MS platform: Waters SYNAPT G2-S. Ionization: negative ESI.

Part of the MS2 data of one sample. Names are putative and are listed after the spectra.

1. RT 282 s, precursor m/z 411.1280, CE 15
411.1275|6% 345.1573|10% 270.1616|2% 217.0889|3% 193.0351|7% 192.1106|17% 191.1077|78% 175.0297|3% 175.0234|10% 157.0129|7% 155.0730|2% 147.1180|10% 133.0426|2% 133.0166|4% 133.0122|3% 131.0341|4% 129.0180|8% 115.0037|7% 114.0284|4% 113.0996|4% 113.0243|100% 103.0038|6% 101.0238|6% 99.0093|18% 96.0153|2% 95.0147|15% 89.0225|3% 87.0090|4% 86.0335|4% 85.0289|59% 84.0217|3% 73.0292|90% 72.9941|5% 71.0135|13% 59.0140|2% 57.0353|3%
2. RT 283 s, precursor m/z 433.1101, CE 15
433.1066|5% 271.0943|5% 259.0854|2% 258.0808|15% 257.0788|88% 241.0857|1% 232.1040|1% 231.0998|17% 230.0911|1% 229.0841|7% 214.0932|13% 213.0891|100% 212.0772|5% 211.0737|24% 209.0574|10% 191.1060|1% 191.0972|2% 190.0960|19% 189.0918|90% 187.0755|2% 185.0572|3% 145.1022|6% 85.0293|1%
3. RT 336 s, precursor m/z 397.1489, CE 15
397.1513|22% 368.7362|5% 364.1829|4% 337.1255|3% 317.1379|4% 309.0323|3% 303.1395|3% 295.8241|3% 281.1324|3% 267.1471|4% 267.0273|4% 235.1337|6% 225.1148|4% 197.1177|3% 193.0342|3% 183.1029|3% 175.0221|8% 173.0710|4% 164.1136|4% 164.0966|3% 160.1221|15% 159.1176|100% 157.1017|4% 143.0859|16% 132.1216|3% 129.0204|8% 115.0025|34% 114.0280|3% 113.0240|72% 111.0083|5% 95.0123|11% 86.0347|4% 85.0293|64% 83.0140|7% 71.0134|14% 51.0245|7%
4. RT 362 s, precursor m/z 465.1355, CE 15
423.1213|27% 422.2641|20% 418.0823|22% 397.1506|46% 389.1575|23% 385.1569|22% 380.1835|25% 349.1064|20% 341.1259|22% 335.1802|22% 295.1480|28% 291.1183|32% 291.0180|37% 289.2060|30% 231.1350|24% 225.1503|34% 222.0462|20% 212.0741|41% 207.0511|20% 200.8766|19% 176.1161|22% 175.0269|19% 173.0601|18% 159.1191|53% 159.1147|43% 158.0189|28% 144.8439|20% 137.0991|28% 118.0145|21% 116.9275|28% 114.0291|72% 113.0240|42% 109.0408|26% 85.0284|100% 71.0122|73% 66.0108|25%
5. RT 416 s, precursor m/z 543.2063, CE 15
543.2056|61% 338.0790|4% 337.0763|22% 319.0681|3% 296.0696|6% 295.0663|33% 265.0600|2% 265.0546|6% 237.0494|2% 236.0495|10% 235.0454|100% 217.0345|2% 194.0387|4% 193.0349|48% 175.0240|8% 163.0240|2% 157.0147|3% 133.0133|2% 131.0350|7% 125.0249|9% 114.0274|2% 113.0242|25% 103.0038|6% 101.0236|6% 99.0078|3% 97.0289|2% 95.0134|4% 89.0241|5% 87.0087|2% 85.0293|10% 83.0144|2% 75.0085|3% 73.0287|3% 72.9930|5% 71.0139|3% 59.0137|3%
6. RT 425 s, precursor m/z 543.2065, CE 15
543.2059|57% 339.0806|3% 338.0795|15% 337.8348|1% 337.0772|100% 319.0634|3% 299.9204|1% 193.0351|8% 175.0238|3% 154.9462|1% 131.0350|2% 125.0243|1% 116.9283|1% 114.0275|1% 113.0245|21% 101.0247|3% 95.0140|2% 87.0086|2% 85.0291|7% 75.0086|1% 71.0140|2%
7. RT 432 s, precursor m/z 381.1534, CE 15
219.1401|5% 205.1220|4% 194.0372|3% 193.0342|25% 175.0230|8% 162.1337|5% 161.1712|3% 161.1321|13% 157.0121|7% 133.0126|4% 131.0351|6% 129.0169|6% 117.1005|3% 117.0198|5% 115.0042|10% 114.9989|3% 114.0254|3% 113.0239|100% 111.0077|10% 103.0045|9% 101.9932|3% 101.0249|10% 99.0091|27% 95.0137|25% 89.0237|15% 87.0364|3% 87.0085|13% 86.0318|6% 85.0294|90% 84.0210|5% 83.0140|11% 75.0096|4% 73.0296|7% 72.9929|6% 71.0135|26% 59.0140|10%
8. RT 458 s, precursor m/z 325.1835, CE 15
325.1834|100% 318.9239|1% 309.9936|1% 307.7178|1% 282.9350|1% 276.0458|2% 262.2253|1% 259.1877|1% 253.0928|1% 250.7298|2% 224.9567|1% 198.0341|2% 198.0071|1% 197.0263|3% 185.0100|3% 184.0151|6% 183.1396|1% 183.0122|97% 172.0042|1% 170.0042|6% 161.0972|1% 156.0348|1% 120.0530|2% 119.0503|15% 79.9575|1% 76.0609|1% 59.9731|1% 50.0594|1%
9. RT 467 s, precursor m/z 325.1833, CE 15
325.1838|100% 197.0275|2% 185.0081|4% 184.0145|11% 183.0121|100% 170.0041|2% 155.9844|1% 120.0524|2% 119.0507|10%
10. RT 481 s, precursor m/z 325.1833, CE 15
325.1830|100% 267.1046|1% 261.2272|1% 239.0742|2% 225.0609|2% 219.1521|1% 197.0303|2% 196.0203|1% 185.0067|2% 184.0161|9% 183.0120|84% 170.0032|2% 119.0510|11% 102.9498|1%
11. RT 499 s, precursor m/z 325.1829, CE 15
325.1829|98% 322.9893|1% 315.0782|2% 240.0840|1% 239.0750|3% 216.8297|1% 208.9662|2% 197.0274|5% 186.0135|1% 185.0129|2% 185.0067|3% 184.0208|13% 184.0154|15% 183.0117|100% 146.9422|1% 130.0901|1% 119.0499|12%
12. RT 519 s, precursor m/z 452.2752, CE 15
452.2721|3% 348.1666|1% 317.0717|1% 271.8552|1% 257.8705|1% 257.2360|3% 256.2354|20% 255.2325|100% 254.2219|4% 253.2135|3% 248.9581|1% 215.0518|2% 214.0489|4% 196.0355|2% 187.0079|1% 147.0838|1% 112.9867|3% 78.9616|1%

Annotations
1 (411.1280): C19H23O10-; most likely C19H24O10 as [M-H]-. No structure assigned.
Ranked candidates for C19H24O10 [M-H]-: 19% CC(Cc1ccc(C(C)C(=O)OC2OC(C(=O)O)C(O)C(O)C2O)cc1)C(=O)O | 81% something else
Peak formulas, by exact mass: 411.1275 = precursor | 193.0351 = C6H9O7- | 191.1077 = C12H15O2- | 147.1180 = C11H15- | 115.0037 = C4H3O4- | 113.0243 = C5H5O3- | 103.0038 = C3H3O4- | 101.0238 = C4H5O3- | 99.0093 = C4H3O3- | 95.0147 = C5H3O2- | 85.0289 = C4H5O2- | 73.0292 = C3H5O2- | 72.9941 = C2HO3- | 71.0135 = C3H3O2-
2 (433.1101): C19H22NaO10-; most likely C19H24O10 as [M+Na-2H]-. No structure assigned. Another ion of the same compound would help confirm this.
Peak formulas, by exact mass: 271.0943 = C14H16NaO4- (C5H6O6 lost) | 257.0788 = C13H14NaO4- (C6H8O6 lost) | 231.0998 = C12H16NaO3- | 229.0841 = C12H14NaO3- | 213.0891 = C12H14NaO2- | 211.0737 = C12H12NaO2- | 209.0574 = C12H10NaO2- | 189.0918 = C12H13O2- | 145.1022 = C11H13-
3 (397.1489): C19H25O9-; most likely C19H26O9 as [M-H]-. No structure assigned.
Peak formulas, by exact mass: 397.1513 = precursor | 235.1337 = C14H19O3- (C5H6O6 lost) | 225.1148 = C12H17O4- (C7H8O5 lost) | 159.1176 = C12H15- | 143.0859 = C11H11- | 129.0204 = C5H5O4- | 115.0025 = C4H3O4- | 113.0240 = C5H5O3- | 111.0083 = C5H3O3- | 85.0293 = C4H5O2- | 83.0140 = C4H3O2- | 71.0134 = C3H3O2- | 51.0245 = C4H3-
4 (465.1355): Composition C20H26NaO11-; not identified further. Another ion of the same compound would help confirm this.
Peak formulas, by exact mass: 341.1259 = C16H21O8- (C4H5NaO3 lost) | 231.1350 = C13H20NaO2- | 225.1503 = C13H21O3- | 207.0511 = C7H11O7- | 159.1191 = C12H15- | 113.0240 = C5H5O3- | 71.0122 = CH4NaO2-
5 (543.2063): C25H35O13-; most likely C25H36O13 as [M-H]-. No structure assigned.
Peak formulas, by exact mass: 543.2056 = precursor | 337.0763 = C12H17O11- | 295.0663 = C10H15O10- | 265.0546 = C9H13O9- | 235.0454 = C8H11O8- | 193.0349 = C6H9O7- | 175.0240 = C6H7O6- | 131.0350 = C5H7O4- | 125.0249 = C6H5O3- | 113.0242 = C5H5O3- | 103.0038 = C3H3O4- | 101.0236 = C4H5O3- | 89.0241 = C3H5O3- | 85.0293 = C4H5O2- | 72.9930 = C2HO3-
6 (543.2065): C25H35O13-; most likely C25H36O13 as [M-H]-. No structure assigned.
Peak formulas, by exact mass: 543.2059 = precursor | 337.0772 = C12H17O11- | 193.0351 = C6H9O7- | 113.0245 = C5H5O3- | 85.0291 = C4H5O2-
7 (381.1534): C19H25O8-; most likely C19H26O8 as [M-H]-. No structure assigned.
Ranked candidates for C19H26O8 [M-H]-: 50% CC(C)Cc1ccc(C(C)C(=O)OC2OC(C(=O)O)C(O)C(O)C2O)cc1 | 50% something else
Peak formulas, by exact mass: 219.1401 = C14H19O2- (C5H6O6 lost) | 193.0342 = C6H9O7- (C13H16O lost) | 131.0351 = C5H7O4- | 117.0198 = C4H5O4- | 115.0042 = C4H3O4- | 113.0239 = C5H5O3- | 111.0077 = C5H3O3- | 103.0045 = C3H3O4- | 101.0249 = C4H5O3- | 99.0091 = C4H3O3- | 95.0137 = C5H3O2- | 89.0237 = C3H5O3- | 87.0085 = C3H3O3- | 85.0294 = C4H5O2- | 83.0140 = C4H3O2- | 73.0296 = C3H5O2- | 72.9929 = C2HO3- | 71.0135 = C3H3O2- | 59.0140 = C2H3O2-
8 (325.1835): C18H29O3S-; most likely C18H30O3S as [M-H]-. No structure assigned.
Ranked candidates for C18H30O3S [M-H]-: 24% 4-dodecan-6-ylbenzenesulfonic acid, CCCCCCC(CCCCC)c1ccc(S(=O)(=O)O)cc1 | 13% 4-dodecan-3-ylbenzenesulfonic acid, CCCCCCCCCC(CC)c1ccc(S(=O)(=O)O)cc1 | 11% 4-dodecan-5-ylbenzenesulfonic acid, CCCCCCCC(CCCC)c1ccc(S(=O)(=O)O)cc1 | 5% Dodecylbenzenesulfonic acid, CCCCCCCCCCCCc1ccc(S(=O)(=O)O)cc1 | 4% 4-dodecan-4-ylbenzenesulfonic acid, CCCCCCCCC(CCC)c1ccc(S(=O)(=O)O)cc1 | 43% something else
Peak formulas, by exact mass: 325.1834 = precursor | 183.0122 = C8H7O3S- (C10H22 lost) | 119.0503 = C8H7O-
9 (325.1833): C18H29O3S-; most likely C18H30O3S as [M-H]-. No structure assigned.
Ranked candidates for C18H30O3S [M-H]-: 24% 4-dodecan-6-ylbenzenesulfonic acid, CCCCCCC(CCCCC)c1ccc(S(=O)(=O)O)cc1 | 13% 4-dodecan-3-ylbenzenesulfonic acid, CCCCCCCCCC(CC)c1ccc(S(=O)(=O)O)cc1 | 11% 4-dodecan-5-ylbenzenesulfonic acid, CCCCCCCC(CCCC)c1ccc(S(=O)(=O)O)cc1 | 5% Dodecylbenzenesulfonic acid, CCCCCCCCCCCCc1ccc(S(=O)(=O)O)cc1 | 4% 4-dodecan-4-ylbenzenesulfonic acid, CCCCCCCCC(CCC)c1ccc(S(=O)(=O)O)cc1 | 43% something else
Peak formulas, by exact mass: 325.1838 = precursor | 183.0121 = C8H7O3S- (C10H22 lost) | 119.0507 = C8H7O-
10 (325.1833): C18H29O3S-; most likely C18H30O3S as [M-H]-. No structure assigned.
Ranked candidates for C18H30O3S [M-H]-: 24% 4-dodecan-6-ylbenzenesulfonic acid, CCCCCCC(CCCCC)c1ccc(S(=O)(=O)O)cc1 | 13% 4-dodecan-3-ylbenzenesulfonic acid, CCCCCCCCCC(CC)c1ccc(S(=O)(=O)O)cc1 | 11% 4-dodecan-5-ylbenzenesulfonic acid, CCCCCCCC(CCCC)c1ccc(S(=O)(=O)O)cc1 | 5% Dodecylbenzenesulfonic acid, CCCCCCCCCCCCc1ccc(S(=O)(=O)O)cc1 | 4% 4-dodecan-4-ylbenzenesulfonic acid, CCCCCCCCC(CCC)c1ccc(S(=O)(=O)O)cc1 | 43% something else
Peak formulas, by exact mass: 325.1830 = precursor | 183.0120 = C8H7O3S- (C10H22 lost) | 119.0510 = C8H7O-
11 (325.1829): C18H29O3S-; most likely C18H30O3S as [M-H]-. No structure assigned. Class: Benzene and substituted derivatives.
Ranked candidates for C18H30O3S [M-H]-: 24% 4-dodecan-6-ylbenzenesulfonic acid, CCCCCCC(CCCCC)c1ccc(S(=O)(=O)O)cc1 | 13% 4-dodecan-3-ylbenzenesulfonic acid, CCCCCCCCCC(CC)c1ccc(S(=O)(=O)O)cc1 | 11% 4-dodecan-5-ylbenzenesulfonic acid, CCCCCCCC(CCCC)c1ccc(S(=O)(=O)O)cc1 | 5% Dodecylbenzenesulfonic acid, CCCCCCCCCCCCc1ccc(S(=O)(=O)O)cc1 | 4% 4-dodecan-4-ylbenzenesulfonic acid, CCCCCCCCC(CCC)c1ccc(S(=O)(=O)O)cc1 | 43% something else
Peak formulas, by exact mass: 325.1829 = precursor | 197.0274 = C9H9O3S- (C9H20 lost) | 183.0117 = C8H7O3S- (C10H22 lost) | 119.0499 = C8H7O-
12 (452.2752): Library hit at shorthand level: LPE 16:0 | C21H44NO7P | [M-H]-.
Peak formulas, by exact mass: 255.2325 = C16H31O2- (C5H12NO5P lost) | 214.0489 = C5H13NO6P-
